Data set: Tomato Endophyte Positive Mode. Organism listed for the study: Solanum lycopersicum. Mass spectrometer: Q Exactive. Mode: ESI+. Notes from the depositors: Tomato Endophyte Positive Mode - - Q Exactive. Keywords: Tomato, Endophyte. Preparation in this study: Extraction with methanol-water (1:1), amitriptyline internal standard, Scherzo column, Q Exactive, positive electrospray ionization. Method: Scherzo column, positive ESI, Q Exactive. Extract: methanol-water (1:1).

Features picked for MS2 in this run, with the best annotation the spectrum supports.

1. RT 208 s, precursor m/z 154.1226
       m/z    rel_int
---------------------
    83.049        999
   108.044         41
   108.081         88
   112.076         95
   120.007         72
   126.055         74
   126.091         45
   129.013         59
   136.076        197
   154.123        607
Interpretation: The ion is C9H16NO+.
Peaks: 83.049 C5H7O+ (loss of C4H9N); 108.081 C7H10N+ (loss of C2H6O); 112.076 C6H10NO+ (loss of C3H6); 126.091 C7H12NO+ (loss of C2H4); 154.123 C9H16NO+ precursor

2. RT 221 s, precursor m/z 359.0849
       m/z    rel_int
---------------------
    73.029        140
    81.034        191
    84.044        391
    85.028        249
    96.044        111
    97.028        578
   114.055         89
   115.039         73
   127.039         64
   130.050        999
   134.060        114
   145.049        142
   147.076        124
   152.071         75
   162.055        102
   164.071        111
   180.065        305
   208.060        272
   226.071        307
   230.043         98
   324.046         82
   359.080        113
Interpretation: C10H20N2O10P+; most likely C10H19N2O10P as [M+H]+. No structure assigned. Class: Carboxylic acids and derivatives.
Peaks: 73.029 C3H5O2+; 81.034 C5H5O+; 84.044 C4H6NO+; 85.028 C4H5O2+; 96.044 C5H6NO+; 97.028 C5H5O2+; 114.055 C5H8NO2+; 115.039 C5H7O3+; 127.039 C6H7O3+; 130.050 C5H8NO3+; 134.060 C8H8NO+; 145.049 C6H9O4+; 147.076 C5H11N2O3+; 152.071 C8H10NO2+; 162.055 C9H8NO2+ (loss of CH12NO8P); 164.071 C9H10NO2+ (loss of CH10NO8P); 180.065 C9H10NO3+ (loss of CH10NO7P); 230.043 C5H13NO7P+ (loss of C5H7NO3)
Structure candidates for C10H19N2O10P [M+H]+, most likely first: NC(=O)CCC(NCC(=O)C(O)C(O)COP(=O)(O)O)C(=O)O (in silico) (0.21); NC(=O)CCC(NC1OC(COP(=O)(O)O)C(O)C1O)C(=O)O (0.05); not listed (0.74)

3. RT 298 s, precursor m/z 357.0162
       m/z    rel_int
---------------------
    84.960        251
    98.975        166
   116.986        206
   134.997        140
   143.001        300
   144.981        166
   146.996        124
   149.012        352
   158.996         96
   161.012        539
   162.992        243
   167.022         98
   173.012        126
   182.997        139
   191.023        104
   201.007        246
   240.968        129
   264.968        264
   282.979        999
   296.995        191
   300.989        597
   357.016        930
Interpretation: No annotation.

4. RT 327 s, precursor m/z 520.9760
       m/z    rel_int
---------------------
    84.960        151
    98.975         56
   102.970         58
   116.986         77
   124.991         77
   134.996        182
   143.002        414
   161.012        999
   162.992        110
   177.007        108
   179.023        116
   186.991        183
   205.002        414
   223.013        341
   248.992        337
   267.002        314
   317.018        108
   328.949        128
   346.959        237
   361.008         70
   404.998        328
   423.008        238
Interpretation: Unassigned.

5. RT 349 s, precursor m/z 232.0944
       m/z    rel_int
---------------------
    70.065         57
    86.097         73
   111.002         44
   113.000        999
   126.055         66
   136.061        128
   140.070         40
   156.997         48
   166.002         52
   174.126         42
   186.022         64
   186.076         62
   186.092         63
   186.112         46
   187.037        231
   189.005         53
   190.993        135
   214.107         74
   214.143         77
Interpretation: The ion is C11H15NNaO3+. Another ion of the same compound would help confirm this.
Peaks: 70.065 C4H8N+ (loss of C7H7NaO3); 86.097 C5H12N+ (loss of C6H3NaO3); 126.055 C6H8NO2+ (loss of C5H7NaO); 140.070 C7H10NO2+ (loss of C4H5NaO); 187.037 C9H8NaO3+ (loss of C2H7N)

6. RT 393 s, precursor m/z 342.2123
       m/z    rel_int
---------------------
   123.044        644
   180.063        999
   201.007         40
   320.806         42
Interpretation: Unknown.

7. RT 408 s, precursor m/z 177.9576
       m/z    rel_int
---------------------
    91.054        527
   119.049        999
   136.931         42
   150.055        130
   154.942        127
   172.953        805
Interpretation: Unknown.

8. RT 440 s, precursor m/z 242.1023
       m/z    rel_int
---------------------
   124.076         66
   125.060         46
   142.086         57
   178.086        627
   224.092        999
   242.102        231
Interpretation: C11H16NO5+; most likely C11H15NO5 as [M+H]+. No structure assigned.
Peaks: 124.076 C7H10NO+ (loss of C4H6O4); 125.060 C7H9O2+ (loss of C4H7NO3); 142.086 C7H12NO2+ (loss of C4H4O3); 178.086 C10H12NO2+ (loss of CH2O2 + H2O); 224.092 C11H14NO4+ (loss of H2O); 242.102 C11H16NO5+ precursor
Structure candidates for C11H15NO5 [M+H]+, most likely first: CC(C)C(NC=C1C(=O)CCOC1=O)C(=O)O (0.16); CC(C)C(NC(=O)c1ccc(CO)o1)C(=O)O (in silico) (0.04); not listed (0.80)

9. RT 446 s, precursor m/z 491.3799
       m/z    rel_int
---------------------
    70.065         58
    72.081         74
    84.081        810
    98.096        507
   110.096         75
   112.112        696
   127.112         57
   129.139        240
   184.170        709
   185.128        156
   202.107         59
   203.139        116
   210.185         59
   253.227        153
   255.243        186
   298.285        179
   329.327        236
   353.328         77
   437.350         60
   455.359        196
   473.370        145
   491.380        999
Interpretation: C24H51N4O6+; most likely C24H50N4O6 as [M+H]+. No structure assigned.
Peaks: 70.065 C4H8N+; 72.081 C4H10N+; 84.081 C5H10N+; 98.096 C6H12N+; 110.096 C7H12N+; 112.112 C7H14N+; 127.112 C8H15O+; 129.139 C7H17N2+; 184.170 C11H22NO+; 185.128 C9H17N2O2+; 202.107 C9H16NO4+; 203.139 C9H19N2O3+; 210.185 C13H24NO+; 253.227 C15H29N2O+; 255.243 C15H31N2O+; 298.285 C17H36N3O+ (loss of C7H15NO5); 329.327 C18H41N4O+ (loss of C6H10O5); 353.328 C20H41N4O+ (loss of C4H10O5); 437.350 C24H45N4O3+ (loss of 3 H2O); 455.359 C24H47N4O4+ (loss of 2 H2O); 473.370 C24H49N4O5+ (loss of H2O); 491.380 C24H51N4O6+ precursor

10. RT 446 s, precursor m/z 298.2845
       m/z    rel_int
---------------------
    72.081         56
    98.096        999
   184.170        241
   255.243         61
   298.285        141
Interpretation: Precursor ion composition C17H36N3O+; no structure assigned. Co-elutes with 9, which gives this ion as a fragment: possibly formed in the source.
Peaks: 72.081 C4H10N+; 98.096 C6H12N+; 184.170 C11H22NO+ (loss of C6H14N2); 255.243 C15H31N2O+ (loss of C2H5N); 298.285 C17H36N3O+ precursor

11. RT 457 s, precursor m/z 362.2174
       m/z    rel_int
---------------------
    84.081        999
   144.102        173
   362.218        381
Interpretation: The ion is best explained as C17H32NO7+.

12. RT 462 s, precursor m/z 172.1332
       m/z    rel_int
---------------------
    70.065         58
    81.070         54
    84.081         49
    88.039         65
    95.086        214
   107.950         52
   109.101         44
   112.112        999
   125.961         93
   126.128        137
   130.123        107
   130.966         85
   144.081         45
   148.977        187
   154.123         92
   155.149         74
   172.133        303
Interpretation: The ion is C9H18NO2+.
Peaks: 70.065 C4H8N+ (loss of C5H10O2); 81.070 C6H9+ (loss of C3H9NO2); 84.081 C5H10N+ (loss of C4H8O2); 88.039 C3H6NO2+ (loss of C6H12); 95.086 C7H11+ (loss of C2H7NO2); 109.101 C8H13+ (loss of CH5NO2); 112.112 C7H14N+ (loss of C2H4O2); 126.128 C8H16N+ (loss of CH2O2); 130.123 C7H16NO+ (loss of C2H2O); 154.123 C9H16NO+ (loss of H2O); 172.133 C9H18NO2+ precursor

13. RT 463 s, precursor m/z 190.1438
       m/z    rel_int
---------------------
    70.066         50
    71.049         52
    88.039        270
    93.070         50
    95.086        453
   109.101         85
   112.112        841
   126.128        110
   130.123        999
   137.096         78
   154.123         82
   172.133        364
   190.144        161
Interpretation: C9H20NO3+; most likely C9H19NO3 as [M+H]+. No structure assigned. Class: Carboxylic acids and derivatives.
Peaks: 70.066 C4H8N+ (loss of C5H12O3); 71.049 C4H7O+ (loss of C5H13NO2); 88.039 C3H6NO2+ (loss of C6H14O); 93.070 C7H9+ (loss of C2H11NO3); 95.086 C7H11+ (loss of C2H9NO3); 109.101 C8H13+ (loss of CH7NO3); 112.112 C7H14N+ (loss of C2H6O3); 126.128 C8H16N+ (loss of CH2O2 + H2O); 130.123 C7H16NO+ (loss of C2H4O2); 137.096 C9H13O+ (loss of 2 H2O + NH3); 154.123 C9H16NO+ (loss of 2 H2O); 172.133 C9H18NO2+ (loss of H2O); 190.144 C9H20NO3+ precursor
Structure candidates for C9H19NO3 [M+H]+, most likely first: CCCCCC(O)C(N)CC(=O)O (in silico) (0.19); CCCCC(O)CC(N)CC(=O)O (in silico) (0.03); not listed (0.78)

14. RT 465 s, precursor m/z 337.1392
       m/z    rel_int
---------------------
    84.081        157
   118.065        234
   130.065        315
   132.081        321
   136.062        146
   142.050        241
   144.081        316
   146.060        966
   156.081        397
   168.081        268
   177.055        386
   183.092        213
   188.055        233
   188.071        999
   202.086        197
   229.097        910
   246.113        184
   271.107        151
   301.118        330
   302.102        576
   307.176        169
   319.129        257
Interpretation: C16H21N2O6+; most likely C16H20N2O6 as [M+H]+. No structure assigned.
Peaks: 84.081 C5H10N+; 118.065 C8H8N+; 130.065 C9H8N+; 132.081 C9H10N+; 142.050 C6H8NO3+ (loss of C10H13NO3); 144.081 C10H10N+ (loss of C6H11NO6); 146.060 C9H8NO+ (loss of C7H13NO5); 156.081 C11H10N+ (loss of C5H11NO6); 168.081 C12H10N+ (loss of C4H11NO6); 177.055 C10H9O3+ (loss of C6H12N2O3); 183.092 C12H11N2+ (loss of C4H10O6); 188.055 C7H10NO5+ (loss of C9H11NO); 188.071 C11H10NO2+ (loss of C5H11NO4); 202.086 C12H12NO2+ (loss of C4H9NO4); 229.097 C13H13N2O2+ (loss of C3H8O4); 246.113 C14H16NO3+ (loss of C2H5NO3); 271.107 C15H15N2O3+ (loss of CH6O3); 301.118 C16H17N2O4+ (loss of 2 H2O); 302.102 C16H16NO5+ (loss of H2O + NH3); 319.129 C16H19N2O5+ (loss of H2O)
Structure candidates for C16H20N2O6 [M+H]+, most likely first: NC(Cc1cn(C2OCC(O)C(O)C2O)c2ccccc12)C(=O)O (0.08); NC(Cc1c(C2OCC(O)C(O)C2O)[nH]c2ccccc12)C(=O)O (0.08); NC(Cc1cn(C2OC(CO)C(O)C2O)c2ccccc12)C(=O)O (in silico) (0.05); O=C(O)C1Cc2c([nH]c3ccccc23)C(C(O)C(O)C(O)CO)N1 (0.05); not listed (0.74)

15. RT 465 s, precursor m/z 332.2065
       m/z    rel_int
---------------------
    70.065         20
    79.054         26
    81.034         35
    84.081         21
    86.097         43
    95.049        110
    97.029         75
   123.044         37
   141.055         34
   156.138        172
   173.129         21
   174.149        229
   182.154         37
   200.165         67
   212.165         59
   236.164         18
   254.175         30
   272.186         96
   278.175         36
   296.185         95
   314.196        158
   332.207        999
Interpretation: The ion is C16H30NO6+.
Peaks: 70.065 C4H8N+; 79.054 C6H7+; 81.034 C5H5O+; 84.081 C5H10N+; 86.097 C5H12N+; 95.049 C6H7O+; 97.029 C5H5O2+; 123.044 C7H7O2+; 141.055 C7H9O3+ (loss of C9H21NO3); 156.138 C9H18NO+ (loss of C7H12O5); 174.149 C9H20NO2+ (loss of C7H10O4); 182.154 C11H20NO+ (loss of C5H10O5); 200.165 C11H22NO2+ (loss of C5H8O4); 212.165 C12H22NO2+ (loss of C4H8O4); 236.164 C14H22NO2+ (loss of C2H8O4); 254.175 C14H24NO3+ (loss of C2H6O3); 272.186 C14H26NO4+ (loss of C2H4O2); 278.175 C16H24NO3+ (loss of 3 H2O); 296.185 C16H26NO4+ (loss of 2 H2O); 314.196 C16H28NO5+ (loss of H2O); 332.207 C16H30NO6+ precursor

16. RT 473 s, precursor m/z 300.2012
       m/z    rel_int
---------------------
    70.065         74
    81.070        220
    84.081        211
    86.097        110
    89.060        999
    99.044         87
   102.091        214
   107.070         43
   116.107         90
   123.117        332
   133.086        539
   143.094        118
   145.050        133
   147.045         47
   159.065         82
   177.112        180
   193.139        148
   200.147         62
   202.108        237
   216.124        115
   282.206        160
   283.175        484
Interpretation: The ion is C12H30NO7+. Class: Organooxygen compounds.
Peaks: 81.070 C6H9+; 89.060 C4H9O2+; 99.044 C5H7O2+; 107.070 C4H11O3+ (loss of C8H19NO4); 123.117 C9H15+ (loss of C3H15NO7); 133.086 C6H13O3+ (loss of C6H17NO4); 145.050 C6H9O4+ (loss of C6H21NO3); 159.065 C7H11O4+ (loss of C5H19NO3); 202.108 C9H16NO4+ (loss of C3H14O3); 216.124 C10H18NO4+ (loss of C2H12O3); 283.175 C12H27O7+ (loss of NH3)

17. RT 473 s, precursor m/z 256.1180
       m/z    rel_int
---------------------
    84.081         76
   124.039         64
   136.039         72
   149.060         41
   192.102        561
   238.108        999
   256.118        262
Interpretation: C12H18NO5+; most likely C12H17NO5 as [M+H]+. No structure assigned. Class: Carboxylic acids and derivatives.
Peaks: 84.081 C5H10N+ (loss of C7H8O5); 124.039 C6H6NO2+ (loss of C6H12O3); 136.039 C7H6NO2+ (loss of C5H12O3); 149.060 C9H9O2+ (loss of C3H9NO3); 192.102 C11H14NO2+ (loss of CH2O2 + H2O); 238.108 C12H16NO4+ (loss of H2O); 256.118 C12H18NO5+ precursor

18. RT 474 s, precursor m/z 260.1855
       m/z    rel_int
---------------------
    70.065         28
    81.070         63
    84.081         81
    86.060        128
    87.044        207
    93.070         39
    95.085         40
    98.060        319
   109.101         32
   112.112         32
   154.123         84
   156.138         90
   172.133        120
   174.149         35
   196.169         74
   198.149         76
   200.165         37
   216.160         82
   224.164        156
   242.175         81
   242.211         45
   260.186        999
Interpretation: The ion is C13H26NO4+. Class: Carboxylic acids and derivatives.
Peaks: 70.065 C4H8N+ (loss of C9H18O4); 81.070 C6H9+ (loss of C7H17NO4); 84.081 C5H10N+ (loss of C8H16O4); 86.060 C4H8NO+ (loss of C9H18O3); 87.044 C4H7O2+ (loss of C9H19NO2); 93.070 C7H9+ (loss of C6H17NO4); 95.085 C7H11+ (loss of C6H15NO4); 98.060 C5H8NO+ (loss of C8H18O3); 109.101 C8H13+ (loss of C5H13NO4); 112.112 C7H14N+ (loss of C6H12O4); 154.123 C9H16NO+ (loss of C4H10O3); 156.138 C9H18NO+ (loss of C4H8O3); 172.133 C9H18NO2+ (loss of C4H8O2); 174.149 C9H20NO2+ (loss of C4H6O2); 196.169 C12H22NO+ (loss of CH2O2 + H2O); 198.149 C11H20NO2+ (loss of C2H6O2); 200.165 C11H22NO2+ (loss of C2H4O2); 216.160 C11H22NO3+ (loss of C2H4O); 224.164 C13H22NO2+ (loss of 2 H2O); 242.175 C13H24NO3+ (loss of H2O); 260.186 C13H26NO4+ precursor

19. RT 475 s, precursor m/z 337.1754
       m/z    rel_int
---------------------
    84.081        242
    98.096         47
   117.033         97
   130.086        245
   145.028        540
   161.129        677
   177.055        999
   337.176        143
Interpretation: C17H25N2O5+; most likely C17H24N2O5 as [M+H]+. No structure assigned.
Peaks: 84.081 C5H10N+; 98.096 C6H12N+; 117.033 C8H5O+; 130.086 C6H12NO2+; 145.028 C9H5O2+ (loss of C8H20N2O3); 161.129 C7H17N2O2+ (loss of C10H8O3); 177.055 C10H9O3+ (loss of C7H16N2O2); 337.176 C17H25N2O5+ precursor
Structure candidates for C17H24N2O5 [M+H]+, most likely first: CNC(CCCCNC(=O)C=Cc1ccc(O)c(OC)c1)C(=O)O (in silico) (0.09); CNCCCCC(NC(=O)C=Cc1ccc(O)c(OC)c1)C(=O)O (in silico) (0.06); not listed (0.85)

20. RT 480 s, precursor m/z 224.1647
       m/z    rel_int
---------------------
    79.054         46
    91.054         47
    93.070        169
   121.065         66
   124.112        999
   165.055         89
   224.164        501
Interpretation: Formula C13H21NO2, ion [M+H]+. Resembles Tropigline (CC=C(C)C(=O)OC1CC2CCC(C1)N2C) but not peak for peak; possibly an isomer. (Alkaloids and derivatives / Tropane alkaloids).
Peaks: 91.054 C7H7+ (loss of C6H15NO2); 93.070 C7H9+ (loss of C6H13NO2); 124.112 C8H14N+ (loss of C5H8O2); 224.164 C13H22NO2+ precursor

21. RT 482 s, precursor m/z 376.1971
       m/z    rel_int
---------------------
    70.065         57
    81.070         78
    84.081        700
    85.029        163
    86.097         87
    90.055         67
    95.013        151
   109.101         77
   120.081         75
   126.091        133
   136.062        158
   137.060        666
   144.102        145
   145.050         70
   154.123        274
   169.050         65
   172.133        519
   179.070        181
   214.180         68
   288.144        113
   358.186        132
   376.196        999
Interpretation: Precursor ion composition C17H30NO8+; no structure assigned.
Peaks: 70.065 C4H8N+; 81.070 C6H9+; 84.081 C5H10N+; 85.029 C4H5O2+; 86.097 C5H12N+; 90.055 C3H8NO2+; 95.013 C5H3O2+; 109.101 C8H13+; 120.081 C8H10N+; 126.091 C7H12NO+; 137.060 C8H9O2+; 144.102 C7H14NO2+; 145.050 C6H9O4+; 154.123 C9H16NO+; 169.050 C8H9O4+; 172.133 C9H18NO2+; 179.070 C10H11O3+ (loss of C7H19NO5); 214.180 C12H24NO2+ (loss of C5H6O6); 288.144 C13H22NO6+ (loss of C4H8O2); 358.186 C17H28NO7+ (loss of H2O); 376.196 C17H30NO8+ precursor

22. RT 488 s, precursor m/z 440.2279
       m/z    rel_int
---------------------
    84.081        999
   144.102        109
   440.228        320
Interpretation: The ion is best explained as C22H34NO8+.

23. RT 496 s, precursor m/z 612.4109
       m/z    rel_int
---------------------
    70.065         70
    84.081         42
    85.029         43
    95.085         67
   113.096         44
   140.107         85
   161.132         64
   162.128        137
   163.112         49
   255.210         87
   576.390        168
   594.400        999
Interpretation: Best ion formula, uncertain: C33H58NO9+.
Peaks: 70.065 C4H8N+; 84.081 C5H10N+; 85.029 C4H5O2+; 95.085 C7H11+; 113.096 C7H13O+; 140.107 C8H14NO+; 161.132 C12H17+; 162.128 C11H16N+; 163.112 C11H15O+; 255.210 C19H27+; 576.390 C33H54NO7+ (loss of 2 H2O); 594.400 C33H56NO8+ (loss of H2O)

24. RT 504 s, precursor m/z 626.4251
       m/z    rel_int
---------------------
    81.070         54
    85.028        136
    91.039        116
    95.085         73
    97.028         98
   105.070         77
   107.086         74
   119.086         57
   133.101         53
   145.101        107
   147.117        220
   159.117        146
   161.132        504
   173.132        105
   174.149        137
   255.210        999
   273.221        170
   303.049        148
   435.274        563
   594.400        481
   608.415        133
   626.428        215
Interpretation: C34H60NO9+; most likely C34H59NO9 as [M+H]+. No structure assigned. Class: Steroids and steroid derivatives.
Peaks: 81.070 C6H9+; 85.028 C4H5O2+; 91.039 C3H7O3+; 95.085 C7H11+; 97.028 C5H5O2+; 105.070 C8H9+; 107.086 C8H11+; 119.086 C9H11+; 133.101 C10H13+; 145.101 C11H13+; 147.117 C11H15+; 159.117 C12H15+; 161.132 C12H17+; 173.132 C13H17+; 174.149 C9H20NO2+; 255.210 C19H27+; 273.221 C19H29O+; 435.274 C25H39O6+ (loss of C9H21NO3); 594.400 C33H56NO8+ (loss of CH4O); 608.415 C34H58NO8+ (loss of H2O); 626.428 C34H60NO9+ precursor

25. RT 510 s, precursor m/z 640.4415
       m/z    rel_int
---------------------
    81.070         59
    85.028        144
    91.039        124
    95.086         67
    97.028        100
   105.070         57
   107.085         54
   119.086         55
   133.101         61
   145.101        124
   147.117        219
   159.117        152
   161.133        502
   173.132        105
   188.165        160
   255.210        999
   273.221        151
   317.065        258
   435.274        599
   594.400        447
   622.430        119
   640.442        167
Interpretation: Best ion formula, uncertain: C35H62NO9+.
Peaks: 81.070 C6H9+; 85.028 C4H5O2+; 91.039 C3H7O3+; 95.086 C7H11+; 97.028 C5H5O2+; 105.070 C8H9+; 107.085 C8H11+; 119.086 C9H11+; 133.101 C10H13+; 145.101 C11H13+; 147.117 C11H15+; 159.117 C12H15+; 161.133 C12H17+; 173.132 C13H17+; 188.165 C10H22NO2+; 255.210 C19H27+; 273.221 C19H29O+; 435.274 C25H39O6+; 594.400 C33H56NO8+ (loss of C2H6O); 622.430 C35H60NO8+ (loss of H2O); 640.442 C35H62NO9+ precursor
